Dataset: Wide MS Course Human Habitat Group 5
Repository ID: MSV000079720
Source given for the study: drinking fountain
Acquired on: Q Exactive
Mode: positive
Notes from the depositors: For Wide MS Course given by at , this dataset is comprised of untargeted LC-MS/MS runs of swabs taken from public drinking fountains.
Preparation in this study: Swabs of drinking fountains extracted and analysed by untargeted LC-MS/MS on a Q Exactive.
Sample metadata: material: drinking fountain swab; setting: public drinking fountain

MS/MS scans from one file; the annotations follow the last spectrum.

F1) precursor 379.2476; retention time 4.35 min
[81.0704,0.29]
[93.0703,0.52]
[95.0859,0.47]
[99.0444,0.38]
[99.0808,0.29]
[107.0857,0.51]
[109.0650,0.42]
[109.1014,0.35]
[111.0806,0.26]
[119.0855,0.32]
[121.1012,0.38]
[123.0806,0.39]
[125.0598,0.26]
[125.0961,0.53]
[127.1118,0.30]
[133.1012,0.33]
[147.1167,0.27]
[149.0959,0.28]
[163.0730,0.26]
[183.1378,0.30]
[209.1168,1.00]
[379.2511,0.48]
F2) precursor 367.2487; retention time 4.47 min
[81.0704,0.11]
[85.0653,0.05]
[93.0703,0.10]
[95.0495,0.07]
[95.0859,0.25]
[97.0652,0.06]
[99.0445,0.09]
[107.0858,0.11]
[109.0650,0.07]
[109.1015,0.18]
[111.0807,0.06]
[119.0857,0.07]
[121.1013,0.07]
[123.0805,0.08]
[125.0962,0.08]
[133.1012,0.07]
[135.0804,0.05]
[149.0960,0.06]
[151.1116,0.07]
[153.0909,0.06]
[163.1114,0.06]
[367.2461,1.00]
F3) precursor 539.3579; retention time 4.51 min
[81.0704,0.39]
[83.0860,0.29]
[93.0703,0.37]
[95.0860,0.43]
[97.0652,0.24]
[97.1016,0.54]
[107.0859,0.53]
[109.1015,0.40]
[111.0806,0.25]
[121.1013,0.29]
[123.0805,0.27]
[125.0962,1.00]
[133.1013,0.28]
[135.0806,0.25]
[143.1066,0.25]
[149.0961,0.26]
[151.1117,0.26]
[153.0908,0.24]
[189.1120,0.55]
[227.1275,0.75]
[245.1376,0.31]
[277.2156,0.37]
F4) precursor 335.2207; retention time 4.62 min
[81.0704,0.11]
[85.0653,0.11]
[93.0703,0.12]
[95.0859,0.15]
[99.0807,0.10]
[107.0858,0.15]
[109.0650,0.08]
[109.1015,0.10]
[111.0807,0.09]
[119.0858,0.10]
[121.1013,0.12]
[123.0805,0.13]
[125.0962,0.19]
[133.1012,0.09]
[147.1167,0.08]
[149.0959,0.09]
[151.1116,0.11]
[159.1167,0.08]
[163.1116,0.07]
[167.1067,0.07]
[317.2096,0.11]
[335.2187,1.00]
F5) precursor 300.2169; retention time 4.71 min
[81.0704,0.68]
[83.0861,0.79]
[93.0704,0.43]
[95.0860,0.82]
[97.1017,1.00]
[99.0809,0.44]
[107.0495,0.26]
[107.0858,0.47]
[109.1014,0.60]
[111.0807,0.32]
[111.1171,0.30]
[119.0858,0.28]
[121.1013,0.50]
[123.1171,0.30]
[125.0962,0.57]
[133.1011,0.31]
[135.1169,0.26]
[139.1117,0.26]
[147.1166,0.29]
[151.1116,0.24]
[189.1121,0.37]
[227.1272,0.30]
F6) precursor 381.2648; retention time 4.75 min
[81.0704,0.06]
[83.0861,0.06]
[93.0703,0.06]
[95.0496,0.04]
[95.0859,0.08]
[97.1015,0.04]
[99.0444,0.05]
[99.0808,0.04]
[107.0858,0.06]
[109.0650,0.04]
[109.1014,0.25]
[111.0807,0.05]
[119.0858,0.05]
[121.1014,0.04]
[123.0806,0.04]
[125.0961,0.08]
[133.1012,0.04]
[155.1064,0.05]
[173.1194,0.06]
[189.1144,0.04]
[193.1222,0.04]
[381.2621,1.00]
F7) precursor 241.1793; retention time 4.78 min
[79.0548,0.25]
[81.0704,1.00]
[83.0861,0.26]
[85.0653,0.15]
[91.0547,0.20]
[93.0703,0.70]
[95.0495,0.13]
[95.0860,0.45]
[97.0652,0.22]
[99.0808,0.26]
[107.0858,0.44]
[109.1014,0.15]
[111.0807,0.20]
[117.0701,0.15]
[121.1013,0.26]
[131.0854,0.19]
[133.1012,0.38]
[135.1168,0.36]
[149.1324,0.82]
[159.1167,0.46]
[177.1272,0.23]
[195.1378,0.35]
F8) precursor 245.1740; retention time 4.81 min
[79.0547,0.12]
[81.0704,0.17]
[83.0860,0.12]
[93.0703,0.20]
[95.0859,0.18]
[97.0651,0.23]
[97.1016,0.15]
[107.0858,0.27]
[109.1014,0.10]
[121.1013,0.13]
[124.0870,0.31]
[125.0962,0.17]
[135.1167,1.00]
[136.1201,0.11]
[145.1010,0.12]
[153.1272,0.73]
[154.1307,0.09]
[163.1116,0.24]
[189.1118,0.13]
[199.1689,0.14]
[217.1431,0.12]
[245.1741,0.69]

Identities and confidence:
F1 (379.2476): Likely formula C22H34O5 ([M+H]+, ion C22H35O5+). Estimated probability 0.84.
Assigned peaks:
- 379.2511 C22H35O5+ precursor
- 209.1168 C12H17O3+
- 183.1378 C11H19O2+
- 147.1167 C11H15+
- 127.1118 C8H15O+
- 125.0598 C7H9O2+
- 119.0855 C9H11+
- 111.0806 C7H11O+
- 109.1014 C8H13+
- 109.0650 C7H9O+
- 107.0857 C8H11+
- 99.0808 C6H11O+
- 99.0444 C5H7O2+
- 95.0859 C7H11+
- 93.0703 C7H9+
- 81.0704 C6H9+
F2 (367.2487): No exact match. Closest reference: FA 20:3;O2 ([M+H]+ 339.2530), shifted by +27.9949 (+CO). 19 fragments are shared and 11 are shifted. That gives C21H34O5 ([M+H]+). The link is tentative.
Assigned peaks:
- 367.2461 C21H35O5+ precursor
- 163.1114 C11H15O+
- 151.1116 C10H15O+
- 119.0857 C9H11+
- 111.0807 C7H11O+
- 109.1015 C8H13+
- 109.0650 C7H9O+
- 107.0858 C8H11+
- 97.0652 C6H9O+
- 95.0859 C7H11+
- 95.0495 C6H7O+
- 93.0703 C7H9+
- 85.0653 C5H9O+
- 81.0704 C6H9+
F3 (539.3579): Tentative composition C30H51O8+.
Assigned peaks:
- 277.2156 C18H29O2+
- 245.1376 C12H21O5+
- 227.1275 C12H19O4+
- 189.1120 C9H17O4+
- 151.1117 C10H15O+
- 143.1066 C8H15O2+
- 111.0806 C7H11O+
- 109.1015 C8H13+
- 107.0859 C8H11+
- 97.1016 C7H13+
- 97.0652 C6H9O+
- 95.0860 C7H11+
- 93.0703 C7H9+
- 83.0860 C6H11+
- 81.0704 C6H9+
F4 (335.2207): Not annotated.
F5 (300.2169): Tentative composition C16H30NO4+.
Assigned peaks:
- 227.1272 C12H19O4+
- 189.1121 C9H17O4+
- 151.1116 C10H15O+
- 147.1166 C11H15+
- 139.1117 C9H15O+
- 135.1169 C10H15+
- 123.1171 C9H15+
- 119.0858 C9H11+
- 111.1171 C8H15+
- 111.0807 C7H11O+
- 109.1014 C8H13+
- 107.0858 C8H11+
- 107.0495 C7H7O+
- 99.0809 C6H11O+
- 97.1017 C7H13+
- 95.0860 C7H11+
- 93.0704 C7H9+
- 83.0861 C6H11+
- 81.0704 C6H9+
F6 (381.2648): Tentative composition C22H37O5+. Estimated probability 0.64.
Assigned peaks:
- 381.2621 C22H37O5+ precursor
- 193.1222 C12H17O2+
- 155.1064 C9H15O2+
- 119.0858 C9H11+
- 111.0807 C7H11O+
- 109.1014 C8H13+
- 109.0650 C7H9O+
- 107.0858 C8H11+
- 99.0808 C6H11O+
- 99.0444 C5H7O2+
- 97.1015 C7H13+
- 95.0859 C7H11+
- 95.0496 C6H7O+
- 93.0703 C7H9+
- 83.0861 C6H11+
- 81.0704 C6H9+
F7 (241.1793): Ion formula C14H25O3+; adduct and structure open. Estimated probability 0.98.
Assigned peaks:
- 195.1378 C12H19O2+
- 177.1272 C12H17O+
- 159.1167 C12H15+
- 149.1324 C11H17+
- 135.1168 C10H15+
- 131.0854 C10H11+
- 117.0701 C9H9+
- 111.0807 C7H11O+
- 109.1014 C8H13+
- 107.0858 C8H11+
- 99.0808 C6H11O+
- 97.0652 C6H9O+
- 95.0860 C7H11+
- 95.0495 C6H7O+
- 93.0703 C7H9+
- 91.0547 C7H7+
- 85.0653 C5H9O+
- 83.0861 C6H11+
- 81.0704 C6H9+
- 79.0548 C6H7+
F8 (245.1740): Likely formula C13H24O4 ([M+H]+, ion C13H25O4+).
Assigned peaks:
- 245.1741 C13H25O4+ precursor
- 217.1431 C11H21O4+
- 199.1689 C12H23O2+
- 189.1118 C9H17O4+
- 163.1116 C11H15O+
- 153.1272 C10H17O+
- 145.1010 C11H13+
- 135.1167 C10H15+
- 109.1014 C8H13+
- 107.0858 C8H11+
- 97.1016 C7H13+
- 97.0651 C6H9O+
- 95.0859 C7H11+
- 93.0703 C7H9+
- 83.0860 C6H11+
- 81.0704 C6H9+
- 79.0547 C6H7+
